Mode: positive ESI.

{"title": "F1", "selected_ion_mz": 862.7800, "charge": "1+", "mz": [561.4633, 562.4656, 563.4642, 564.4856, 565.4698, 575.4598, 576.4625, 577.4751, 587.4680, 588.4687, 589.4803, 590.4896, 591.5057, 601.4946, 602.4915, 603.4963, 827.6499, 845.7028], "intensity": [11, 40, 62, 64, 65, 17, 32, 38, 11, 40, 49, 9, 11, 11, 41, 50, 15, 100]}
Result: No annotation. RT 27.5 min.

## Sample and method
Species: Homo sapiens
Acquired on: LTQ Velos ETD
Clinical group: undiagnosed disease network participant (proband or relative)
Method: LC-MS/MS lipidomics, positive mode
Material: blood plasma
Study: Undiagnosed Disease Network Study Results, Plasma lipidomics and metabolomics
